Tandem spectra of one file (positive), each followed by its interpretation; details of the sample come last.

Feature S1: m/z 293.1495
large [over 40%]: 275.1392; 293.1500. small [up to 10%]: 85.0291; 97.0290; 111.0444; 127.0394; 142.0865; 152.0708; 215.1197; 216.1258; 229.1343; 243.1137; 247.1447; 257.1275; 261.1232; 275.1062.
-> Composition C15H21N2O4+; not identified further. (p = 0.98). Retention time: 164 s.
Assigned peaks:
293.1500 C15H21N2O4+ precursor
275.1392 C15H19N2O3+ (H2O lost)
261.1232 C14H17N2O3+ (CH4O lost)
247.1447 C14H19N2O2+ (CH2O2 lost)
229.1343 C14H17N2O+ (CH2O2 + H2O lost)
152.0708 C8H10NO2+ (C7H11NO2 lost)
142.0865 C7H12NO2+ (C8H9NO2 lost)

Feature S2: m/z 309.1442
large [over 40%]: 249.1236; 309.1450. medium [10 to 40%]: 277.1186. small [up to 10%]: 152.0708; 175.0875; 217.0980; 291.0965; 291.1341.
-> Composition C15H21N2O5+; not identified further. (p = 0.96). Retention time: 164 s.
Assigned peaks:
309.1450 C15H21N2O5+ precursor
291.1341 C15H19N2O4+ (H2O lost)
277.1186 C14H17N2O4+ (CH4O lost)
249.1236 C13H17N2O3+ (C2H4O2 lost)
217.0980 C12H13N2O2+ (C3H8O3 lost)

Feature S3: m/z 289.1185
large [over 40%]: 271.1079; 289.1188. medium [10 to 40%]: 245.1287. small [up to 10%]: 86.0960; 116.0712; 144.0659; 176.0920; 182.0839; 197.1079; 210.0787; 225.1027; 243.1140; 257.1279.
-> Composition C15H17N2O4+; not identified further. (p = 1.00). Retention time: 166 s.
Assigned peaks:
289.1188 C15H17N2O4+ precursor
271.1079 C15H15N2O3+ (H2O lost)
245.1287 C14H17N2O2+ (CO2 lost)
197.1079 C13H13N2+ (C2H4O4 lost)

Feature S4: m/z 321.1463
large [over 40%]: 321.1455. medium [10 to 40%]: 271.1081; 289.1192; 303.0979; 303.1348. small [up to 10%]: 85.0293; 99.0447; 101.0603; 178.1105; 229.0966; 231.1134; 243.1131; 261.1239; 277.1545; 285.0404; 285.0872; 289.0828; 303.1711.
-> Composition C16H21N2O5+; not identified further. (p = 1.00). Retention time: 167 s.
Assigned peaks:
321.1455 C16H21N2O5+ precursor
303.1348 C16H19N2O4+ (H2O lost)
289.1192 C15H17N2O4+ (CH4O lost)
277.1545 C15H21N2O3+ (CO2 lost)
271.1081 C15H15N2O3+ (CH6O2 lost)
261.1239 C14H17N2O3+ (C2H4O2 lost)
243.1131 C14H15N2O2+ (C2H6O3 lost)
231.1134 C13H15N2O2+ (C3H6O3 lost)
229.0966 C10H15NO5+•
178.1105 C10H14N2O+•
101.0603 C5H9O2+
99.0447 C5H7O2+
85.0293 C4H5O2+

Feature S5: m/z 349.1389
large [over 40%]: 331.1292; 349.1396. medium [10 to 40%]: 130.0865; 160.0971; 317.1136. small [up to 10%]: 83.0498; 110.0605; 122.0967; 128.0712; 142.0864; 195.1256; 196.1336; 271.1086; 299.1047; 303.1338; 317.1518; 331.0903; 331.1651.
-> Ion formula probably C17H21N2O6+. (p = 0.81). Retention time: 167 s.
Assigned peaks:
349.1396 C17H21N2O6+ precursor
331.1292 C17H19N2O5+ (H2O lost)
317.1136 C16H17N2O5+ (CH4O lost)
303.1338 C16H19N2O4+ (CH2O2 lost)
299.1047 C16H15N2O4+ (CH6O2 lost)
271.1086 C15H15N2O3+ (C2H6O3 lost)
196.1336 C11H18NO2+ (C6H3NO4 lost)
195.1256 C11H17NO2+•
160.0971 C7H14NO3+ (C10H7NO3 lost)
142.0864 C7H12NO2+
130.0865 C6H12NO2+
128.0712 C6H10NO2+
122.0967 C8H12N+
110.0605 C6H8NO+
83.0498 C5H7O+

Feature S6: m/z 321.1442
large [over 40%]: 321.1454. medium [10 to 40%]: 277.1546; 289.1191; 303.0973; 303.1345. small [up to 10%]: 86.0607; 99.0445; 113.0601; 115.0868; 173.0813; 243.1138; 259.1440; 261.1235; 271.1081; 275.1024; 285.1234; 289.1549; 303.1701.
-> Ion formula probably C16H21N2O5+. (p = 0.86). Retention time: 171 s.
Assigned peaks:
321.1454 C16H21N2O5+ precursor
303.1345 C16H19N2O4+ (H2O lost)
289.1191 C15H17N2O4+ (CH4O lost)
285.1234 C16H17N2O3+ (2 H2O lost)
277.1546 C15H21N2O3+ (CO2 lost)
275.1024 C14H15N2O4+ (C2H6O lost)
271.1081 C15H15N2O3+ (CH6O2 lost)
261.1235 C14H17N2O3+ (C2H4O2 lost)
259.1440 C15H19N2O2+ (CH2O3 lost)
243.1138 C14H15N2O2+ (C2H6O3 lost)
173.0813 C8H13O4+ (C8H8N2O lost)
115.0868 C5H11N2O+
113.0601 C6H9O2+
99.0445 C5H7O2+
86.0607 C4H8NO+

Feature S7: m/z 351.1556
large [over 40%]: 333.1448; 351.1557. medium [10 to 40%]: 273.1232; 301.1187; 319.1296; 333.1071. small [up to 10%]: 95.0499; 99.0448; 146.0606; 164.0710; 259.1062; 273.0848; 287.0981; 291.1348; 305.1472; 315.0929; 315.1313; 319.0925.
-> Composition C17H23N2O6+; not identified further. (p = 0.97). Retention time: 172 s.
Assigned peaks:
351.1557 C17H23N2O6+ precursor
333.1448 C17H21N2O5+ (H2O lost)
319.1296 C16H19N2O5+ (CH4O lost)
301.1187 C16H17N2O4+ (CH6O2 lost)
291.1348 C15H19N2O4+ (C2H4O2 lost)
273.1232 C15H17N2O3+ (C2H6O3 lost)
259.1062 C11H17NO6+•
164.0710 C9H10NO2+ (C8H13NO4 lost)
146.0606 C9H8NO+
99.0448 C5H7O2+
95.0499 C6H7O+

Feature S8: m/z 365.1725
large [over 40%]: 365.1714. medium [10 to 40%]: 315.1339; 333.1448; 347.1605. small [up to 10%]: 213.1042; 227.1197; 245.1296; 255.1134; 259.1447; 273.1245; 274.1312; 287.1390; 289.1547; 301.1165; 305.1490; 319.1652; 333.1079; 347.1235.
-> Composition C18H25N2O6+; not identified further. (p = 0.98). Retention time: 173 s.
Assigned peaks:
365.1714 C18H25N2O6+ precursor
347.1605 C18H23N2O5+ (H2O lost)
333.1448 C17H21N2O5+ (CH4O lost)
319.1652 C17H23N2O4+ (CH2O2 lost)
315.1339 C17H19N2O4+ (CH6O2 lost)
289.1547 C16H21N2O3+ (C2H4O3 lost)
287.1390 C16H19N2O3+ (C2H6O3 lost)
274.1312 C12H20NO6+ (C6H5N lost)
273.1245 C15H17N2O3+ (C3H8O3 lost)
259.1447 C15H19N2O2+ (C3H6O4 lost)
255.1134 C15H15N2O2+ (C3H10O4 lost)
245.1296 C14H17N2O2+ (C4H8O4 lost)
227.1197 C14H15N2O+ (C4H10O5 lost)
213.1042 C13H13N2O+ (C5H12O5 lost)

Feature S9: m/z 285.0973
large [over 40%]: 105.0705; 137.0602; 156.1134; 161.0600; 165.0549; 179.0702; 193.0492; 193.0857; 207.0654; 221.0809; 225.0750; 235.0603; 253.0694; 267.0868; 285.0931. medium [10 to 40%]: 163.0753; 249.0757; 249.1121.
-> Best formula C13H16O7 as [M+H]+; not identified further. Retention time: 179 s.
Assigned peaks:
267.0868 C13H15O6+ (H2O lost)
249.0757 C13H13O5+ (2 H2O lost)
235.0603 C12H11O5+ (CH6O2 lost)
221.0809 C12H13O4+ (CH2O2 + H2O lost)
207.0654 C11H11O4+ (C2H6O3 lost)
179.0702 C10H11O3+ (C3H6O4 lost)
165.0549 C9H9O3+ (C4H8O4 lost)
163.0753 C10H11O2+ (C3H6O5 lost)
161.0600 C10H9O2+ (C3H8O5 lost)
137.0602 C8H9O2+ (C5H8O5 lost)
105.0705 C8H9+ (C5H8O7 lost)

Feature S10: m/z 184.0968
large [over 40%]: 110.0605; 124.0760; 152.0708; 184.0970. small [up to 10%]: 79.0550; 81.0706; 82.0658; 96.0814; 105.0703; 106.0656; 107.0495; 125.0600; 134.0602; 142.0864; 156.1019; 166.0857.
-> C9H14NO3+; most likely C9H13NO3 as [M+H]+. No structure assigned. (p = 0.82). Retention time: 180 s.
Assigned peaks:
184.0970 C9H14NO3+ precursor
152.0708 C8H10NO2+ (CH4O lost)
142.0864 C7H12NO2+ (C2H2O lost)
134.0602 C8H8NO+ (CH6O2 lost)
125.0600 C7H9O2+ (C2H5NO lost)
124.0760 C7H10NO+ (C2H4O2 lost)
110.0605 C6H8NO+ (C3H6O2 lost)
96.0814 C6H10N+ (C3H4O3 lost)

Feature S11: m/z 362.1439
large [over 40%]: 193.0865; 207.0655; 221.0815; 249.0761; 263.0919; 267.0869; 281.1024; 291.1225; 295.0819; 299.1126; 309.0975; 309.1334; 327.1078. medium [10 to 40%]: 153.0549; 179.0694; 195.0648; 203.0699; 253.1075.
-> C15H24NO9+; most likely C15H20O9 as [M+NH4]+. No structure assigned. (p = 0.96). Retention time: 181 s.
Assigned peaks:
327.1078 C15H19O8+ (H2O + NH3 lost)
309.0975 C15H17O7+ (2 H2O + NH3 lost)
299.1126 C14H19O7+ (CH5NO2 lost)
295.0819 C14H15O7+ (CH9NO2 lost)
281.1024 C14H17O6+ (CH7NO3 lost)
267.0869 C13H15O6+ (C2H9NO3 lost)
263.0919 C14H15O5+ (CH9NO4 lost)
253.1075 C13H17O5+ (C2H7NO4 lost)
249.0761 C13H13O5+ (C2H11NO4 lost)
221.0815 C12H13O4+ (C3H11NO5 lost)
193.0865 C11H13O3+ (C4H11NO6 lost)
153.0549 C8H9O3+

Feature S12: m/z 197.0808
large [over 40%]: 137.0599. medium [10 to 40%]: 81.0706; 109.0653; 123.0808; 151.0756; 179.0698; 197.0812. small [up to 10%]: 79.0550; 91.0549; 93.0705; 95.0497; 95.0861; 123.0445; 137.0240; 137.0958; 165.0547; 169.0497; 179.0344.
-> C10H13O4+; most likely C10H12O4 as [M+H]+. No structure assigned. (p = 0.89). Retention time: 182 s.
Assigned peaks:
197.0812 C10H13O4+ precursor
169.0497 C8H9O4+ (C2H4 lost)
165.0547 C9H9O3+ (CH4O lost)
151.0756 C9H11O2+ (CH2O2 lost)
137.0599 C8H9O2+ (C2H4O2 lost)
137.0240 C7H5O3+ (C3H8O lost)
123.0808 C8H11O+ (C2H2O3 lost)
123.0445 C7H7O2+ (C3H6O2 lost)
109.0653 C7H9O+ (C3H4O3 lost)
95.0861 C7H11+ (C3H2O4 lost)
95.0497 C6H7O+ (C4H6O3 lost)
93.0705 C7H9+ (C3H4O4 lost)
91.0549 C7H7+ (C3H6O4 lost)
81.0706 C6H9+ (C4H4O4 lost)
79.0550 C6H7+ (C4H6O4 lost)

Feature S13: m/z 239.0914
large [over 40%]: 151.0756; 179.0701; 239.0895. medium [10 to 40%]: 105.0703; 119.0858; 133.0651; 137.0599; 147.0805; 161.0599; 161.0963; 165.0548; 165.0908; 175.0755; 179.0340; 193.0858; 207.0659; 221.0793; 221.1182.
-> Composition C12H15O5+; not identified further. (p = 0.99). Retention time: 183 s.
Assigned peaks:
207.0659 C11H11O4+ (CH4O lost)
193.0858 C11H13O3+ (CH2O2 lost)
179.0701 C10H11O3+ (C2H4O2 lost)
179.0340 C9H7O4+ (C3H8O lost)
175.0755 C11H11O2+ (CH2O2 + H2O lost)
165.0908 C10H13O2+ (C2H2O3 lost)
165.0548 C9H9O3+ (C3H6O2 lost)
161.0963 C11H13O+ (CH2O4 lost)
161.0599 C10H9O2+ (C2H6O3 lost)
151.0756 C9H11O2+ (C3H4O3 lost)
147.0805 C10H11O+ (C2H4O4 lost)
137.0599 C8H9O2+ (C4H6O3 lost)
133.0651 C9H9O+ (C3H6O4 lost)
119.0858 C9H11+ (C3H4O5 lost)
105.0703 C8H9+ (C4H6O5 lost)

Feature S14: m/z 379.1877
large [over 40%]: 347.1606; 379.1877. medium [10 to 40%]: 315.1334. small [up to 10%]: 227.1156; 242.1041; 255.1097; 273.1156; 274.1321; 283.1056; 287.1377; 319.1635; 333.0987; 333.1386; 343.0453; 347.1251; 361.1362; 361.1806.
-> Unassigned. Retention time: 185 s.

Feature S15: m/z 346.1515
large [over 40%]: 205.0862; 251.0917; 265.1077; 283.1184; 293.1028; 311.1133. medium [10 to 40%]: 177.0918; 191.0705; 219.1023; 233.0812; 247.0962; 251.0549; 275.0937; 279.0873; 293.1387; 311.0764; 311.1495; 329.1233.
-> C15H24NO8+; most likely C15H20O8 as [M+NH4]+. No structure assigned. (p = 0.97). Retention time: 185 s.
Assigned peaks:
329.1233 C15H21O8+ (NH3 lost)
311.1133 C15H19O7+ (H2O + NH3 lost)
293.1028 C15H17O6+ (2 H2O + NH3 lost)
283.1184 C14H19O6+ (CH5NO2 lost)
279.0873 C14H15O6+ (CH9NO2 lost)
275.0937 C15H15O5+ (H9NO3 lost)
265.1077 C14H17O5+ (CH7NO3 lost)
251.0917 C13H15O5+ (C2H9NO3 lost)
251.0549 C12H11O6+ (C3H13NO2 lost)
233.0812 C13H13O4+ (C2H11NO4 lost)
219.1023 C13H15O3+ (C2H9NO5 lost)
205.0862 C12H13O3+ (C3H11NO5 lost)
177.0918 C11H13O2+ (C4H11NO6 lost)

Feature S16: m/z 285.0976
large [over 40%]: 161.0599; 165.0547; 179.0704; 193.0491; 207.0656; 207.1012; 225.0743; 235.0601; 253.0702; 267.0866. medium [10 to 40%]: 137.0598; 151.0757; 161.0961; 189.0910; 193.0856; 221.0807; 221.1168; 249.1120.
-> Composition C13H17O7+; not identified further. (p = 1.00). Retention time: 189 s.
Assigned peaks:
267.0866 C13H15O6+ (H2O lost)
235.0601 C12H11O5+ (CH6O2 lost)
221.0807 C12H13O4+ (CH2O2 + H2O lost)
207.0656 C11H11O4+ (C2H6O3 lost)
189.0910 C12H13O2+ (CH4O5 lost)
179.0704 C10H11O3+ (C3H6O4 lost)
165.0547 C9H9O3+ (C4H8O4 lost)
161.0961 C11H13O+ (C2H4O6 lost)
161.0599 C10H9O2+ (C3H8O5 lost)
151.0757 C9H11O2+ (C4H6O5 lost)
137.0598 C8H9O2+ (C5H8O5 lost)

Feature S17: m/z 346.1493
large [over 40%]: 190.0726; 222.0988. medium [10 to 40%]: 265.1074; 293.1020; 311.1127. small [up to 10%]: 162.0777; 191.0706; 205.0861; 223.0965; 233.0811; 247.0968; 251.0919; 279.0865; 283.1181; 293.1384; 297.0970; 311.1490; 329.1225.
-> Composition C15H24NO8+; not identified further. Another ion of the same compound would help confirm this. (p = 0.94). Retention time: 192 s.
Assigned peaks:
311.1127 C15H19O7+ (H2O + NH3 lost)
297.0970 C14H17O7+ (CH7NO lost)
293.1020 C15H17O6+ (2 H2O + NH3 lost)
283.1181 C14H19O6+ (CH5NO2 lost)
279.0865 C14H15O6+ (CH9NO2 lost)
265.1074 C14H17O5+ (CH7NO3 lost)
251.0919 C13H15O5+ (C2H9NO3 lost)
247.0968 C14H15O4+ (CH9NO4 lost)
233.0811 C13H13O4+ (C2H11NO4 lost)
223.0965 C12H15O4+ (C3H9NO4 lost)
222.0988 C8H16NO6+ (C7H8O2 lost)
205.0861 C12H13O3+ (C3H11NO5 lost)
190.0726 C7H12NO5+ (C8H12O3 lost)
162.0777 C6H12NO4+ (C9H12O4 lost)

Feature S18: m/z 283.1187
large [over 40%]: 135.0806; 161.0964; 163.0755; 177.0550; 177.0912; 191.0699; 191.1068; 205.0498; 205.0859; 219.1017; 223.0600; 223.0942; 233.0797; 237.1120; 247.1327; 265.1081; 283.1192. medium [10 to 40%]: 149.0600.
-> Composition C14H19O6+; not identified further. (p = 0.99). Retention time: 198 s.
Assigned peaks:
283.1192 C14H19O6+ precursor
265.1081 C14H17O5+ (H2O lost)
237.1120 C13H17O4+ (CH2O2 lost)
223.0600 C11H11O5+ (C3H8O lost)
219.1017 C13H15O3+ (CH2O2 + H2O lost)
205.0859 C12H13O3+ (C2H6O3 lost)
205.0498 C11H9O4+ (C3H10O2 lost)
191.1068 C12H15O2+ (C2H4O4 lost)
177.0912 C11H13O2+ (C3H6O4 lost)
177.0550 C10H9O3+ (C4H10O3 lost)
163.0755 C10H11O2+ (C4H8O4 lost)
161.0964 C11H13O+ (C3H6O5 lost)
149.0600 C9H9O2+ (C5H10O4 lost)
135.0806 C9H11O+ (C5H8O5 lost)

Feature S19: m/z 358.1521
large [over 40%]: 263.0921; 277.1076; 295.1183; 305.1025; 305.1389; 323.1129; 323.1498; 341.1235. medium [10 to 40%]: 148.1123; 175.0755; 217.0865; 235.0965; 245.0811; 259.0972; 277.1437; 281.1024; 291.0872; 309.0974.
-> Composition C16H24NO8+; not identified further. (p = 1.00). Retention time: 199 s.
Assigned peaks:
341.1235 C16H21O8+ (NH3 lost)
323.1129 C16H19O7+ (H2O + NH3 lost)
309.0974 C15H17O7+ (CH7NO lost)
305.1025 C16H17O6+ (2 H2O + NH3 lost)
295.1183 C15H19O6+ (CH5NO2 lost)
291.0872 C15H15O6+ (CH9NO2 lost)
281.1024 C14H17O6+ (C2H7NO2 lost)
277.1076 C15H17O5+ (CH7NO3 lost)
263.0921 C14H15O5+ (C2H9NO3 lost)
259.0972 C15H15O4+ (CH9NO4 lost)
245.0811 C14H13O4+ (C2H11NO4 lost)
235.0965 C13H15O4+ (C3H9NO4 lost)
217.0865 C13H13O3+ (C3H11NO5 lost)
175.0755 C11H11O2+ (C5H13NO6 lost)

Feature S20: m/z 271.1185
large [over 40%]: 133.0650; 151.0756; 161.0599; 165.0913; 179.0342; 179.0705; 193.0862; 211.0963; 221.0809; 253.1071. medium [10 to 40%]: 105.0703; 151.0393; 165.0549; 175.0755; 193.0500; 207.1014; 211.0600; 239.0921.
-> Composition C13H19O6+; not identified further. (p = 1.00). Retention time: 199 s.
Assigned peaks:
253.1071 C13H17O5+ (H2O lost)
239.0921 C12H15O5+ (CH4O lost)
221.0809 C12H13O4+ (CH6O2 lost)
211.0963 C11H15O4+ (C2H4O2 lost)
211.0600 C10H11O5+ (C3H8O lost)
207.1014 C12H15O3+ (CH2O2 + H2O lost)
193.0862 C11H13O3+ (C2H6O3 lost)
193.0500 C10H9O4+ (C3H10O2 lost)
179.0705 C10H11O3+ (C3H8O3 lost)
175.0755 C11H11O2+ (C2H8O4 lost)
165.0913 C10H13O2+ (C3H6O4 lost)
165.0549 C9H9O3+ (C4H10O3 lost)
161.0599 C10H9O2+ (C3H10O4 lost)
151.0756 C9H11O2+ (C4H8O4 lost)
151.0393 C8H7O3+ (C5H12O3 lost)
133.0650 C9H9O+ (C4H10O5 lost)
105.0703 C8H9+ (C5H10O6 lost)

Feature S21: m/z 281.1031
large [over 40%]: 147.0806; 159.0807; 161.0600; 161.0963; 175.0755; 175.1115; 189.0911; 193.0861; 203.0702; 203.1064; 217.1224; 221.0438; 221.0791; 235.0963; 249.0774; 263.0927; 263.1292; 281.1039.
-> Composition C14H17O6+; not identified further. (p = 0.94). Retention time: 200 s.
Assigned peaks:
281.1039 C14H17O6+ precursor
263.0927 C14H15O5+ (H2O lost)
249.0774 C13H13O5+ (CH4O lost)
235.0963 C13H15O4+ (CH2O2 lost)
203.0702 C12H11O3+ (C2H6O3 lost)
193.0861 C11H13O3+ (C3H4O3 lost)
189.0911 C12H13O2+ (C2H4O4 lost)
175.0755 C11H11O2+ (C3H6O4 lost)
161.0963 C11H13O+ (C3H4O5 lost)
161.0600 C10H9O2+ (C4H8O4 lost)
159.0807 C11H11O+ (C3H6O5 lost)
147.0806 C10H11O+ (C4H6O5 lost)

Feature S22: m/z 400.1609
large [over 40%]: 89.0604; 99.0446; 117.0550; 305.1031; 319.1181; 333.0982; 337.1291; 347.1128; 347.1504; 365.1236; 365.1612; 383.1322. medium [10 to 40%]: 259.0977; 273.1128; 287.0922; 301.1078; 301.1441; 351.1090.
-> C18H26NO9+; most likely C18H22O9 as [M+NH4]+. No structure assigned. (p = 0.94). Retention time: 200 s.
Assigned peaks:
365.1236 C18H21O8+ (H2O + NH3 lost)
351.1090 C17H19O8+ (CH7NO lost)
347.1128 C18H19O7+ (2 H2O + NH3 lost)
337.1291 C17H21O7+ (CH5NO2 lost)
333.0982 C17H17O7+ (CH9NO2 lost)
319.1181 C17H19O6+ (CH7NO3 lost)
305.1031 C16H17O6+ (C2H9NO3 lost)
301.1078 C17H17O5+ (CH9NO4 lost)
287.0922 C16H15O5+ (C2H11NO4 lost)
273.1128 C16H17O4+ (C2H9NO5 lost)
259.0977 C15H15O4+ (C3H11NO5 lost)
117.0550 C5H9O3+
99.0446 C5H7O2+
89.0604 C4H9O2+

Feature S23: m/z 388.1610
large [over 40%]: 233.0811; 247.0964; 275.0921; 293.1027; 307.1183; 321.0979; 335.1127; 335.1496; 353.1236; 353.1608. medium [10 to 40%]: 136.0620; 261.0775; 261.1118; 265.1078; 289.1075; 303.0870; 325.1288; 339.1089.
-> Composition C17H26NO9+; not identified further. Class: Prenol lipids. (p = 1.00). Retention time: 203 s.
Assigned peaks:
353.1236 C17H21O8+ (H2O + NH3 lost)
339.1089 C16H19O8+ (CH7NO lost)
335.1127 C17H19O7+ (2 H2O + NH3 lost)
325.1288 C16H21O7+ (CH5NO2 lost)
321.0979 C16H17O7+ (CH9NO2 lost)
307.1183 C16H19O6+ (CH7NO3 lost)
303.0870 C16H15O6+ (CH11NO3 lost)
293.1027 C15H17O6+ (C2H9NO3 lost)
289.1075 C16H17O5+ (CH9NO4 lost)
275.0921 C15H15O5+ (C2H11NO4 lost)
265.1078 C14H17O5+ (C3H9NO4 lost)
261.0775 C14H13O5+ (C3H13NO4 lost)
247.0964 C14H15O4+ (C3H11NO5 lost)

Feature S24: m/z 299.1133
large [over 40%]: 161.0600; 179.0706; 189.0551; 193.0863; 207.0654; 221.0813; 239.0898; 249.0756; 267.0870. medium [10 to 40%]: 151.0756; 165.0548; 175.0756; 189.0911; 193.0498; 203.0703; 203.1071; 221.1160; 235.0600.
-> C14H19O7+; most likely C14H18O7 as [M+H]+. No structure assigned. (p = 0.90). Retention time: 204 s.
Assigned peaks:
267.0870 C13H15O6+ (CH4O lost)
249.0756 C13H13O5+ (CH6O2 lost)
235.0600 C12H11O5+ (C2H8O2 lost)
221.0813 C12H13O4+ (C2H6O3 lost)
207.0654 C11H11O4+ (C3H8O3 lost)
203.1071 C13H15O2+ (CH4O5 lost)
203.0703 C12H11O3+ (C2H8O4 lost)
193.0863 C11H13O3+ (C3H6O4 lost)
193.0498 C10H9O4+ (C4H10O3 lost)
189.0911 C12H13O2+ (C2H6O5 lost)
189.0551 C11H9O3+ (C3H10O4 lost)
179.0706 C10H11O3+ (C4H8O4 lost)
175.0756 C11H11O2+ (C3H8O5 lost)
165.0548 C9H9O3+ (C5H10O4 lost)
161.0600 C10H9O2+ (C4H10O5 lost)
151.0756 C9H11O2+ (C5H8O5 lost)

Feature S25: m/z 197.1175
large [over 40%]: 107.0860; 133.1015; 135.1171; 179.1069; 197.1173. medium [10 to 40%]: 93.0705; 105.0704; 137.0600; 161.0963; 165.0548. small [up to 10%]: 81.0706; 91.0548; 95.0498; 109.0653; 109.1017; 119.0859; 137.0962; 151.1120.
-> Putatively Loliolide (C11H16O3, [M+H]+): CC1(C)CC(O)CC2(C)OC(=O)C=C12 Regioisomers cannot be ruled out by MS2. Belongs to Organoheterocyclic compounds / Benzofurans. Retention time: 205 s.
Assigned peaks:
197.1173 C11H17O3+ precursor
179.1069 C11H15O2+ (H2O lost)
161.0963 C11H13O+ (2 H2O lost)
151.1120 C10H15O+ (CH2O2 lost)
137.0962 C9H13O+ (C2H4O2 lost)
137.0600 C8H9O2+ (C3H8O lost)
135.1171 C10H15+ (CH2O3 lost)
133.1015 C10H13+ (CH2O2 + H2O lost)
119.0859 C9H11+ (C2H6O3 lost)
109.1017 C8H13+ (C3H4O3 lost)
109.0653 C7H9O+ (C4H8O2 lost)
107.0860 C8H11+ (C3H6O3 lost)
105.0704 C8H9+ (C3H8O3 lost)
95.0498 C6H7O+ (C5H10O2 lost)
93.0705 C7H9+ (C4H8O3 lost)
91.0548 C7H7+ (C4H10O3 lost)
81.0706 C6H9+ (C5H8O3 lost)

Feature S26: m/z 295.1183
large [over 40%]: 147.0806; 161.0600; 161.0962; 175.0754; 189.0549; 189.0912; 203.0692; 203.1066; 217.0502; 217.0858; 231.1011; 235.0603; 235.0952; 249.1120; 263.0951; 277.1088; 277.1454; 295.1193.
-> Composition C15H19O6+; not identified further. (p = 1.00). Retention time: 206 s.
Assigned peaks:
295.1193 C15H19O6+ precursor
277.1088 C15H17O5+ (H2O lost)
249.1120 C14H17O4+ (CH2O2 lost)
235.0603 C12H11O5+ (C3H8O lost)
217.0858 C13H13O3+ (C2H6O3 lost)
217.0502 C12H9O4+ (C3H10O2 lost)
203.1066 C13H15O2+ (C2H4O4 lost)
189.0912 C12H13O2+ (C3H6O4 lost)
189.0549 C11H9O3+ (C4H10O3 lost)
175.0754 C11H11O2+ (C4H8O4 lost)
161.0962 C11H13O+ (C4H6O5 lost)
161.0600 C10H9O2+ (C5H10O4 lost)
147.0806 C10H11O+ (C5H8O5 lost)

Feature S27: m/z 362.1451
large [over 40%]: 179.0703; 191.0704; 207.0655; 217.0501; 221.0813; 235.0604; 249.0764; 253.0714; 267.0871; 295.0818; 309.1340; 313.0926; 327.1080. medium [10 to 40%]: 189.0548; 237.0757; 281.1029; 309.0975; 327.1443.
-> C15H24NO9+; most likely C15H20O9 as [M+NH4]+. No structure assigned. (p = 0.95). Retention time: 208 s.
Assigned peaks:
327.1080 C15H19O8+ (H2O + NH3 lost)
313.0926 C14H17O8+ (CH7NO lost)
309.0975 C15H17O7+ (2 H2O + NH3 lost)
295.0818 C14H15O7+ (CH9NO2 lost)
281.1029 C14H17O6+ (CH7NO3 lost)
267.0871 C13H15O6+ (C2H9NO3 lost)
253.0714 C12H13O6+ (C3H11NO3 lost)
249.0764 C13H13O5+ (C2H11NO4 lost)
237.0757 C12H13O5+ (C3H11NO4 lost)
235.0604 C12H11O5+ (C3H13NO4 lost)
221.0813 C12H13O4+ (C3H11NO5 lost)
217.0501 C12H9O4+ (C3H15NO5 lost)
191.0704 C11H11O3+ (C4H13NO6 lost)
189.0548 C11H9O3+ (C4H15NO6 lost)
179.0703 C10H11O3+ (C5H13NO6 lost)

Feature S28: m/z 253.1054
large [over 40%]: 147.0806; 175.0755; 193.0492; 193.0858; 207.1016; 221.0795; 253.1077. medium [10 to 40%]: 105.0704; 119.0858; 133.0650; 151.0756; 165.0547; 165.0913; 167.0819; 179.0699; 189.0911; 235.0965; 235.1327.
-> Composition C13H17O5+; not identified further. (p = 1.00). Retention time: 208 s.
Assigned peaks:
253.1077 C13H17O5+ precursor
235.0965 C13H15O4+ (H2O lost)
207.1016 C12H15O3+ (CH2O2 lost)
193.0858 C11H13O3+ (C2H4O2 lost)
189.0911 C12H13O2+ (CH2O2 + H2O lost)
175.0755 C11H11O2+ (C2H6O3 lost)
165.0913 C10H13O2+ (C3H4O3 lost)
165.0547 C9H9O3+ (C4H8O2 lost)
151.0756 C9H11O2+ (C4H6O3 lost)
147.0806 C10H11O+ (C3H6O4 lost)
133.0650 C9H9O+ (C4H8O4 lost)
119.0858 C9H11+ (C4H6O5 lost)
105.0704 C8H9+ (C5H8O5 lost)

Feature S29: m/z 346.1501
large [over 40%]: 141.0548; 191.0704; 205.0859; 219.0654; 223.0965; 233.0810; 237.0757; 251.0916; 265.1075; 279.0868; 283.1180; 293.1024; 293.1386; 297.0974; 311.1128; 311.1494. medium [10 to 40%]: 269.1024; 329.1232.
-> C15H24NO8+; most likely C15H20O8 as [M+NH4]+. No structure assigned. (p = 0.96). Retention time: 208 s.
Assigned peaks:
329.1232 C15H21O8+ (NH3 lost)
311.1128 C15H19O7+ (H2O + NH3 lost)
297.0974 C14H17O7+ (CH7NO lost)
293.1024 C15H17O6+ (2 H2O + NH3 lost)
283.1180 C14H19O6+ (CH5NO2 lost)
279.0868 C14H15O6+ (CH9NO2 lost)
269.1024 C13H17O6+ (C2H7NO2 lost)
265.1075 C14H17O5+ (CH7NO3 lost)
251.0916 C13H15O5+ (C2H9NO3 lost)
237.0757 C12H13O5+ (C3H11NO3 lost)
233.0810 C13H13O4+ (C2H11NO4 lost)
223.0965 C12H15O4+ (C3H9NO4 lost)
219.0654 C12H11O4+ (C3H13NO4 lost)
205.0859 C12H13O3+ (C3H11NO5 lost)
141.0548 C7H9O3+

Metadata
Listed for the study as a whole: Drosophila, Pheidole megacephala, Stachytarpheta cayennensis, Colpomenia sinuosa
Acquired on: Q Exactive
Preparation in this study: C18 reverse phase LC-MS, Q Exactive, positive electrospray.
This injection: material: seawater dissolved organic matter; method: C18 reverse phase, positive mode, Q Exactive; latitude and longitude as deposited: 21.64 N, 158.06 W; extract: methanol (100%)
Dataset: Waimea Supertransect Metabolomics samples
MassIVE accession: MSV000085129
